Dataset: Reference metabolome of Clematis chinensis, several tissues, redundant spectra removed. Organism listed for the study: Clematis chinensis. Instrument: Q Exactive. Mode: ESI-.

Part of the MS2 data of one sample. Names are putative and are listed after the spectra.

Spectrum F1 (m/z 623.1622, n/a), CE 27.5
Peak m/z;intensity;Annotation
61.988;8;
243.029;9;C13H7O5-
255.031;8;
271.025;70;
284.033;16;C15H8O6-•
299.020;48;
299.056;18;C16H11O6-
300.028;55;C15H8O7-•
315.051;100;C16H11O7-
623.162;81;C28H31O16- (precursor)
Spectrum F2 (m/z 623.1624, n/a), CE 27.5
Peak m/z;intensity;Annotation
227.035;5;C13H7O4-
243.030;25;C13H7O5-
255.030;19;
271.025;42;
285.042;6;C15H9O6-
299.020;41;
300.027;35;C15H8O7-•
314.044;33;C16H10O7-•
315.051;100;C16H11O7-
623.162;83;C28H31O16- (precursor)
Spectrum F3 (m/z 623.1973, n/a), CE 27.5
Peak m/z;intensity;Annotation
109.030;18;C6H5O2-
123.045;16;C7H7O2-
125.025;15;C6H5O3-
137.025;24;C7H5O3-
203.072;11;C12H11O3-
245.082;16;C14H13O4-
289.072;100;C15H13O6-
303.088;14;C16H15O6-
451.126;9;C21H23O11- (C8H12O4 lost)
493.135;10;C23H25O12- (C6H10O3 lost)
Spectrum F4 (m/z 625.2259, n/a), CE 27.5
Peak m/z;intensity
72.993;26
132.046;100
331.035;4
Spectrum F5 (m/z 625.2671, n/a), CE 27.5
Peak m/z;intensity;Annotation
213.104;10;C13H13N2O-
448.152;11;C24H22N3O6- (C11H15NO lost)
463.178;23;
479.210;18;C29H27N4O3- (C6H10O4 lost)
491.173;34;C29H23N4O4- (C6H14O3 lost)
506.196;8;
538.222;38;
539.227;12;
593.236;10;
625.267;100;C35H37N4O7- (precursor)
Spectrum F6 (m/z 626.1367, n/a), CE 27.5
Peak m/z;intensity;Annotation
61.988;100;
285.041;7;C15H9O6-
563.141;6;
Spectrum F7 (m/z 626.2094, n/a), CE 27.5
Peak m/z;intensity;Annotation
59.014;13;C2H3O2-
87.009;15;C3H3O3-
132.046;47;C8H6NO-
137.097;17;C9H13O-
150.056;14;C8H8NO2-
155.108;90;C9H15O2-
199.098;100;C10H15O4-
241.109;23;C12H17O5-
301.130;19;C14H21O7-
494.204;50;C24H32NO10- (C4H4O5 lost)
Spectrum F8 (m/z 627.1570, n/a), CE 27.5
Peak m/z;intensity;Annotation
93.035;16;C6H5O-
105.035;13;C7H5O-
133.030;80;C8H5O2-
134.038;14;C8H6O2-•
135.045;75;C8H7O2-
173.046;28;C7H9O5-
177.019;46;C9H5O4-
178.027;15;C9H6O4-•
179.035;100;C9H7O4-
627.156;48;C27H31O17- (precursor)
Spectrum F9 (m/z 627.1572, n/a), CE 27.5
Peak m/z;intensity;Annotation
59.014;5;C2H3O2-
85.030;10;C4H5O2-
93.035;14;C6H5O-
173.046;5;C7H9O5-
185.061;14;C12H9O2-
191.056;100;C7H11O6-
211.040;9;C13H7O3-
229.051;10;C13H9O4-
435.093;7;C20H19O11- (C7H12O6 lost)
627.156;40;C27H31O17- (precursor)
Spectrum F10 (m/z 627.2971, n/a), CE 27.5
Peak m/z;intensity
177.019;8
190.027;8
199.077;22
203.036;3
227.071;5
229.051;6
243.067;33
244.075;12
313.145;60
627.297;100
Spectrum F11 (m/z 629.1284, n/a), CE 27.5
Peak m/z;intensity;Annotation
59.014;6;
61.988;10;
105.019;19;
227.035;17;C13H7O4-
229.051;7;C13H9O4-
255.030;43;
284.033;56;C15H8O6-•
285.040;62;C15H9O6-
323.017;6;
593.151;100;C27H29O15- (HCl lost)
Spectrum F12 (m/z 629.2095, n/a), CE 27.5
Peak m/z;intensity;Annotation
59.014;9;C2H3O2-
61.988;8;
87.045;11;C4H7O2-
123.045;66;C7H7O2-
153.056;65;C8H9O3-
155.108;37;C9H15O2-
199.098;21;C10H15O4-
283.119;9;C14H19O6-
343.141;9;C16H23O8-
497.203;100;C24H33O11- (C4H4O5 lost)

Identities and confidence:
F1 (623.1622): isorhamnetin-3-O-rutinoside, COc1cc(-c2oc3cc(O)cc(O)c3c(=O)c2OC2OC(COC3OC(C)C(O)C(O)C3O)C(O)C(O)C2O)ccc1O or a close isomer (C28H32O16, [M-H]-). Class: Flavonoids.
Chance of each structure for C28H32O16 [M-H]-: isorhamnetin-3-O-rutinoside, COc1cc(-c2oc3cc(O)cc(O)c3c(=O)c2OC2OC(COC3OC(C)C(O)C(O)C3O)C(O)C(O)C2O)ccc1O 0.47 | Isorhamnetin 3-O-neohesperidoside, COc1cc(-c2oc3cc(O)cc(O)c3c(=O)c2OC2OC(CO)C(O)C(O)C2OC2OC(C)C(O)C(O)C2O)ccc1O 0.08 | COc1cc(-c2oc3cc(O)cc(O)c3c(=O)c2OC2OC(CO)C(OC3OC(C)C(O)C(O)C3O)C(O)C2O)ccc1O 0.05 | other 0.40
F2 (623.1624): [M-H]- of isorhamnetin-3-O-rutinoside (C28H32O16); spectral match. COc1cc(-c2oc3cc(O)cc(O)c3c(=O)c2OC2OC(COC3OC(C)C(O)C(O)C3O)C(O)C(O)C2O)ccc1O The spectrum does not separate it from COc1cc(-c2oc3cc(O)cc(O)c3c(=O)c2OCC2OC(OC3OC(C)C(O)C(O)C3O)C(O)C(O)C2O)ccc1O. Compound class: Phenylpropanoids and polyketides / Flavonoids.
F3 (623.1973): Ion C29H35O15-, likely [M-H]- of C29H36O15; structure open.
F4 (625.2259): Unassigned.
F5 (625.2671): Ion C35H37N4O7-, likely [M-H]- of C35H38N4O7; structure open.
F6 (626.1367): The ion is best explained as C26H28NO17-.
F7 (626.2094): Formula only (level 4): ion C28H36NO15-; adduct uncertain.
F8 (627.1570): Tentative composition C27H31O17-.
F9 (627.1572): Tentative composition C27H31O17-.
F10 (627.2971): Unknown.
F11 (629.1284): Formula C27H30O15, ion [M+Cl]-. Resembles kaempferol-3-O-rutinoside (CC1OC(OCC2OC(Oc3c(-c4ccc(O)cc4)oc4cc(O)cc(O)c4c3=O)C(O)C(O)C2O)C(O)C(O)C1O) but not peak for peak; possibly an isomer. The spectrum does not separate it from Kaempferol-7-O-neohesperidoside (CC1OC(OC2C(Oc3c(-c4ccc(O)cc4)oc4cc(O)cc(O)c4c3=O)OC(CO)C(O)C2O)C(O)C(O)C1O). (Phenylpropanoids and polyketides / Flavonoids)
F12 (629.2095): Tentative composition C28H37O16-.
